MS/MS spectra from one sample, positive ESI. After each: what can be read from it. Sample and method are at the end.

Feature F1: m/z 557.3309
55.0545	156	C4H7+
67.0543	99	C5H7+
69.0335	48	C4H5O+
79.0541	59	C6H7+
81.0698	72	C6H9+
83.0854	193	C6H11+
93.0698	47	C7H9+
97.1011	619	C7H13+
107.0854	174	C8H11+
125.0959	940	C8H13O+
135.0803	73	C9H11O+
143.1065	122	C8H15O2+
153.0908	204	C9H13O2+
171.1013	136	C9H15O3+
189.1119	999	C9H17O4+
227.1275	521	C12H19O4+
277.1797	52	C17H25O3+
295.1901	47	C17H27O4+
369.2265	346	C20H33O6+
397.2210	57	C21H33O7+
539.3210	242	C29H47O9+
557.3323	365	precursor
Annotation: Composition C29H49O10+; not identified further. (p = 0.91). RT = 5.7 min

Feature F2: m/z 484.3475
57.0701	232	C4H9+
59.0494	147	C3H7O+
71.0855	472	C5H11+
73.0648	61	C4H9O+
85.1011	224	C6H13+
87.0440	165	C4H7O2+
89.0596	557	C4H9O2+
103.0389	999	C4H7O3+
103.0753	216	C5H11O2+
117.0909	52	C6H13O2+
131.0702	74	C6H11O3+
133.0858	244	C6H13O3+
147.0650	117	C6H11O4+
147.1014	68	C7H15O3+
171.1741	56	C11H23O+
177.1121	83	C8H17O4+
191.0913	65	C8H15O5+
215.2004	118	C13H27O2+
235.1174	82	C10H19O6+
259.2268	78	C15H31O3+
341.1801	78	C14H29O9+
467.3205	115	C23H47O9+
Annotation: Ion C23H50NO9+, likely [M+NH4]+ of C23H46O9; structure open. (p = 0.98). RT = 6.2 min.
Chance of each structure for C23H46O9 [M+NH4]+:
- CCCCCCCCCOCCOCCOCCOCCOCCOCCOCC(=O)O (in silico), p=18%
- other, p=82%

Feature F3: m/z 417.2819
83.0855	5	C6H11+
93.0698	7	C7H9+
95.0854	6	C7H11+
107.0853	6	C8H11+
109.1014	5	C8H13+
119.0854	133	C9H11+
120.0887	84
121.0923	20
125.0958	8	C8H13O+
135.0804	6	C9H11O+
167.0703	5
172.0963	5
214.1793	6
301.1773	5
417.2816	999	precursor
Annotation: Ion C20H42NaO7+, likely [M+Na]+ of C20H42O7; structure open. Another ion of the same compound would help confirm this. (p = 0.93). RT = 5.7 min

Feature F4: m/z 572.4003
57.0702	228	C4H9+
59.0494	136	C3H7O+
71.0855	489	C5H11+
73.0648	82	C4H9O+
85.1011	229	C6H13+
87.0440	206	C4H7O2+
89.0596	706	C4H9O2+
103.0389	999	C4H7O3+
103.0753	145	C5H11O2+
117.0909	81	C6H13O2+
131.0703	79	C6H11O3+
133.0858	327	C6H13O3+
147.0651	118	C6H11O4+
171.1741	48	C11H23O+
177.1120	129	C8H17O4+
191.0914	82	C8H15O5+
207.1225	46	C9H19O5+
215.2004	136	C13H27O2+
235.1172	85	C10H19O6+
259.2266	68	C15H31O3+
555.3735	70	C27H55O11+
572.4053	77	precursor
Annotation: Ion C27H58NO11+, likely [M+NH4]+ of C27H54O11; structure open. (p = 0.98). RT = 6.2 min.
Chance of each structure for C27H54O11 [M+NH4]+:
- CCCCCCCCCOCCOCCOCCOCCOCCOCCOCCOCCOCC(=O)O (in silico), p=21%
- other, p=79%

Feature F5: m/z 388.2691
59.0493	37
88.0756	89	C4H10NO+
93.0698	45	C7H9+
145.0493	70	C6H9O4+
188.0914	37
206.1022	68	C8H16NO5+
227.2002	44	C14H27O2+
270.2424	999	C16H32NO2+
271.2457	100
370.2587	59	C20H36NO5+
388.2745	104
Annotation: Ion C20H38NO6+, likely [M+H]+ of C20H37NO6; structure open. (p = 0.77). RT = 5.9 min

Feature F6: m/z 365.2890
57.0701	616	C4H9+
59.0494	173	C3H7O+
69.0699	27
71.0855	999	C5H11+
72.0888	31
73.0648	22
85.1011	95	C6H13+
89.0596	756	C4H9O2+
103.0753	24
107.0702	25
113.1323	32
130.0862	26
133.0858	296	C6H13O3+
151.0963	25
171.1741	48	C11H23O+
177.1119	104	C8H17O4+
195.1226	103	C8H19O5+
215.2003	22
239.1485	60	C10H23O6+
365.2895	29	precursor
Annotation: Ion C19H41O6+, likely [M+H]+ of C19H40O6; structure open. Class: Organooxygen compounds. (p = 0.98). RT = 6.1 min.
Chance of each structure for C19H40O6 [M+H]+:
- 3,6,9,12,15-Pentaoxatetracosan-1-ol, CCCCCCCCCOCCOCCOCCOCCOCCO, p=30%
- CC(C)CCCCCCOCCOCCOCCOCCOCCO, p=12%
- CCCCCC(C)CCOCCOCCOCCOCCOCCO, p=4%
- CCC(C)CCCCCOCCOCCOCCOCCOCCO, p=4%
- other, p=50%

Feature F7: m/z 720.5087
57.0701	220	C4H9+
59.0494	38
69.0699	45	C5H9+
71.0855	360	C5H11+
73.0648	84	C4H9O+
87.0440	127	C4H7O2+
89.0596	999	C4H9O2+
90.0629	27
107.0702	35
113.1323	35
117.0910	103	C6H13O2+
130.0861	57
131.0702	30
133.0858	507	C6H13O3+
157.1586	37
177.1120	186	C8H17O4+
198.1849	26
201.1847	113	C12H25O2+
221.1375	33
245.2110	69	C14H29O3+
703.4855	35
720.5069	40	precursor
Annotation: Ion C34H74NO14+, likely [M+NH4]+ of C34H70O14; structure open. Class: Organooxygen compounds. (p = 0.93). RT = 5.8 min.
Chance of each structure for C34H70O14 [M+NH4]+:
- CCCCCCCCOCCOCCOCCOCCOCCOCCOCCOCCOCCOCCOCCOCCOCCO, p=43%
- other, p=57%

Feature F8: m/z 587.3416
57.0702	155	C4H9+
67.0543	217	C5H7+
71.0855	321	C5H11+
83.0855	166	C6H11+
85.1011	145	C6H13+
89.0596	862	C4H9O2+
97.1011	462	C7H13+
107.0854	148	C8H11+
109.1011	327	C8H13+
125.0960	717	C8H13O+
133.0858	448	C6H13O3+
171.1013	135	C9H15O3+
173.1171	154	C9H17O3+
177.1121	127	C8H17O4+
189.1120	822	C9H17O4+
199.1690	186	C12H23O2+
227.1275	999	C12H19O4+
381.2270	164	C21H33O6+
397.2214	320	C21H33O7+
399.2372	555	C21H35O7+
415.2320	280	C21H35O8+
569.3309	295	C30H49O10+
Annotation: Composition C30H51O11+; not identified further. Another ion of the same compound would help confirm this. (p = 0.93). RT = 6.2 min

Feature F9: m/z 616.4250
57.0701	275	C4H9+
59.0494	145	C3H7O+
71.0855	579	C5H11+
73.0648	91	C4H9O+
85.1011	265	C6H13+
87.0440	262	C4H7O2+
89.0596	872	C4H9O2+
103.0389	999	C4H7O3+
103.0752	135	C5H11O2+
117.0909	101	C6H13O2+
131.0703	91	C6H11O3+
133.0858	444	C6H13O3+
147.0650	128	C6H11O4+
171.1743	53	C11H23O+
175.0969	54	C8H15O4+
177.1120	142	C8H17O4+
191.0908	85	C8H15O5+
215.2003	131	C13H27O2+
227.1268	50	C12H19O4+
235.1176	92	C10H19O6+
259.2266	81	C15H31O3+
599.4037	58
Annotation: Ion C29H62NO12+, likely [M+NH4]+ of C29H58O12; structure open. Class: Carboxylic acids and derivatives. (p = 0.98). RT = 6.2 min.
Chance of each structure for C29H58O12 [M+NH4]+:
- CCCCCCCCCOCCOCCOCCOCCOCCOCCOCCOCCOCCOCC(=O)O, p=49%
- CCCCCCCCCOCCOCCOC(=O)COCCOCCOCCOCCOCCOCCOCCO (in silico), p=4%
- other, p=47%

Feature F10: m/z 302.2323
56.0497	145	C3H6N+
57.0701	51	C4H9+
71.0855	35
74.0600	270	C3H8NO+
85.1011	27
95.0854	39
102.0549	513	C4H8NO2+
109.1011	23
120.0654	999	C4H10NO3+
121.0689	20
227.2002	185	C14H27O2+
302.2326	60	precursor
Annotation: Ion C16H32NO4+, likely [M+H]+ of C16H31NO4; structure open. Class: Carboxylic acids and derivatives. (p = 0.99). RT = 5.8 min.
Chance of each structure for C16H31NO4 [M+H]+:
- 2-[dodecanoyl(2-hydroxyethyl)amino]acetic acid, CCCCCCCCCCCC(=O)N(CCO)CC(=O)O, p=39%
- Thr-C12:0, CCCCCCCCCCCC(=O)NC(C(=O)O)C(C)O, p=9%
- other, p=52%

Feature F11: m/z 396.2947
57.0701	258	C4H9+
59.0494	282	C3H7O+
71.0855	528	C5H11+
85.1011	256	C6H13+
87.0440	176	C4H7O2+
89.0596	445	C4H9O2+
103.0389	999	C4H7O3+
103.0753	715	C5H11O2+
121.0858	146	C5H13O3+
131.0702	112	C6H11O3+
133.0858	192	C6H13O3+
147.0650	109	C6H11O4+
147.1014	82	C7H15O3+
163.0964	65	C7H15O4+
171.1742	56	C11H23O+
191.0913	55	C8H15O5+
207.1224	189	C9H19O5+
215.2004	104	C13H27O2+
235.1174	94
253.1279	161	C10H21O7+
259.2263	59	C15H31O3+
379.2684	204	C19H39O7+
Annotation: Ion C19H42NO7+, likely [M+NH4]+ of C19H38O7; structure open. (p = 0.97). RT = 6.2 min.
Chance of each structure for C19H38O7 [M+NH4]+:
- 2-[2-[2-[2-(2-nonoxyethoxy)ethoxy]ethoxy]ethoxy]acetic acid, CCCCCCCCCOCCOCCOCCOCCOCC(=O)O (in silico), p=21%
- other, p=79%

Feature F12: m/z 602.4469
57.0701	189	C4H9+
59.0494	48	C3H7O+
71.0855	398	C5H11+
73.0648	73	C4H9O+
85.1011	158	C6H13+
87.0440	80	C4H7O2+
89.0596	999	C4H9O2+
117.0909	69	C6H13O2+
125.0959	37
130.0862	55
131.0703	34
133.0858	562	C6H13O3+
171.1740	43	C11H23O+
177.1120	207	C8H17O4+
189.1120	38
215.2003	96	C13H27O2+
221.1381	48	C10H21O5+
227.1274	46	C12H19O4+
259.2267	58	C15H31O3+
415.2512	34
585.4202	79	C29H61O11+
602.4453	50	precursor
Annotation: Composition C29H64NO11+; not identified further. Class: Organooxygen compounds. (p = 1.00). RT = 6.2 min

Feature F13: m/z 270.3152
57.0702	10	C4H9+
71.0855	10	C5H11+
81.0698	6
95.0855	6
158.1902	37	C10H24N+
270.3152	999	precursor
Annotation: Composition C18H40N+; not identified further. Class: Organonitrogen compounds. (p = 1.00). RT = 6.1 min

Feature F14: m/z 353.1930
67.0542	26	C5H7+
69.0699	23	C5H9+
81.0698	49	C6H9+
93.0697	49	C7H9+
95.0854	57	C7H11+
99.0438	24	C5H7O2+
101.0597	22	C5H9O2+
107.0856	37	C8H11+
109.0644	23	C7H9O+
109.1011	42	C8H13+
111.0804	29	C7H11O+
121.1010	31	C9H13+
123.0802	26	C8H11O+
125.0961	31	C8H13O+
133.1009	26	C10H13+
135.1164	22	C10H15+
149.0957	21	C10H13O+
165.1273	21	C11H17O+
171.1375	61	C10H19O2+
183.1008	20	C10H15O3+
335.2202	23
353.1922	999	precursor
Annotation: Composition C17H30NaO6+; not identified further. Another ion of the same compound would help confirm this. (p = 0.91). RT = 5.4 min

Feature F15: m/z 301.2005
55.0545	213	C4H7+
67.0543	284	C5H7+
69.0699	147	C5H9+
81.0698	679	C6H9+
83.0492	174	C5H7O+
83.0855	139	C6H11+
85.0648	121	C5H9O+
93.0696	114	C7H9+
95.0854	701	C7H11+
101.0596	765	C5H9O2+
111.0439	954	C6H7O2+
113.0596	224	C6H9O2+
121.0646	113	C8H9O+
129.0544	999	C6H9O3+
135.1166	203	C10H15+
137.1325	227	C10H17+
147.0649	497	C6H11O4+
149.0959	352	C10H13O+
153.1272	259	C10H17O+
171.1379	113	C10H19O2+
240.2319	145
283.1947	117
Annotation: Composition C16H29O5+; not identified further. (p = 0.98). RT = 5.5 min

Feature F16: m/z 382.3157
57.0701	329	C4H9+
59.0494	178	C3H7O+
67.0541	123	C5H7+
71.0855	563	C5H11+
81.0698	220	C6H9+
85.1011	325	C6H13+
89.0596	999	C4H9O2+
93.0701	145	C7H9+
95.0854	237	C7H11+
99.0439	140	C5H7O2+
107.0855	148	C8H11+
109.1011	208	C8H13+
121.1009	156	C9H13+
125.0959	139	C8H13O+
133.0859	551	C6H13O3+
177.1119	153	C8H17O4+
193.1223	352	C12H17O2+
239.1479	277	C10H23O6+
291.1956	153
347.2566	132
365.2326	160
365.2891	628	C19H41O6+
Annotation: Ion C19H44NO6+, likely [M+NH4]+ of C19H40O6; structure open. (p = 0.93). RT = 5.9 min.
Chance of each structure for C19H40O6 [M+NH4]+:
- 3,6,9,12,15-Pentaoxatetracosan-1-ol, CCCCCCCCCOCCOCCOCCOCCOCCO, p=31%
- CC(C)CCCCCCOCCOCCOCCOCCOCCO, p=6%
- CCC(C)CCCCCOCCOCCOCCOCCOCCO, p=5%
- other, p=58%

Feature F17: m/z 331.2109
55.0545	165	C4H7+
69.0699	148	C5H9+
81.0697	122	C6H9+
83.0490	190	C5H7O+
83.0854	188	C6H11+
93.0698	115	C7H9+
95.0854	113	C7H11+
97.0647	116	C6H9O+
98.9841	137
101.0596	984	C5H9O2+
107.0855	117	C8H11+
111.0439	999
111.0802	101	C7H11O+
121.1011	109	C9H13+
129.0544	982	C6H9O3+
147.0650	809	C6H11O4+
149.0595	290
149.1322	551	C11H17+
167.1429	577	C11H19O+
185.1535	477
295.1904	175	C17H27O4+
313.2014	115	C17H29O5+
Annotation: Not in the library, but it fragments like 3-hydroxyundecanoyl glutamic acid (CCCCCCCCC(O)CC(=O)NC(CCC(=O)O)C(=O)O) offset by -0.9952 = +CH -N. Ion C17H31O6+, neutral C17H30O6. Treat the relationship as a lead only. RT = 5.4 min

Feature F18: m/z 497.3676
57.0701	488	C4H9+
59.0494	154	C3H7O+
69.0699	22
71.0855	809	C5H11+
73.0648	39
85.1011	66	C6H13+
87.0440	74	C4H7O2+
89.0596	999	C4H9O2+
103.0753	52	C5H11O2+
107.0702	22
113.1324	29
117.0910	27
130.0862	36
131.0702	28
133.0858	626	C6H13O3+
134.0891	22
171.1741	48	C11H23O+
177.1120	170	C8H17O4+
215.2004	32
221.1384	22
283.1745	24
327.2010	66	C14H31O8+
Annotation: Ion C25H53O9+, likely [M+H]+ of C25H52O9; structure open. Class: Organooxygen compounds. (p = 0.97). RT = 6.1 min.
Chance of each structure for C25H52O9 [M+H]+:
- CCCCCCCCCOCCOCCOCCOCCOCCOCCOCCOCCO, p=43%
- CC(C)CCCCCCOCCOCCOCCOCCOCCOCCOCCOCCO (in silico), p=3%
- other, p=54%

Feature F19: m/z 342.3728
55.0546	49	C4H7+
57.0702	32	C4H9+
69.0699	55	C5H9+
71.0855	25	C5H11+
72.0443	19
81.0698	28	C6H9+
83.0854	147	C6H11+
95.0855	41	C7H11+
97.1011	71	C7H13+
105.0334	82
109.1011	15	C8H13+
115.0866	36
149.0598	17
155.1427	15	C10H19O+
163.0752	137
186.2215	277	C12H28N+
187.2251	13
240.2309	19
254.2471	14
282.2793	13
296.2579	14
342.3726	999	precursor
Annotation: Composition C22H48NO+; not identified further. (p = 0.99). RT = 6.3 min

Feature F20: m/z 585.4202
57.0701	183	C4H9+
59.0493	22
69.0699	28
71.0855	381	C5H11+
73.0648	74	C4H9O+
85.1011	191	C6H13+
87.0440	80	C4H7O2+
89.0596	999	C4H9O2+
90.0630	22
117.0909	70	C6H13O2+
127.1480	26
130.0862	34
131.0701	21
133.0858	441	C6H13O3+
171.1742	32
177.1120	125	C8H17O4+
215.2003	47	C13H27O2+
Annotation: Composition C29H61O11+; not identified further. (p = 0.99). RT = 6.1 min

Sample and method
Source given for the study: built environment
MS platform: Q Exactive
Extract: 50% ethanol
Setting: office building
Method: C18 positive ESI Q Exactive Plus
Surface location: keypad
Material: metal surface swab
Title: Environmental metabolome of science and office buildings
Keywords: built environment
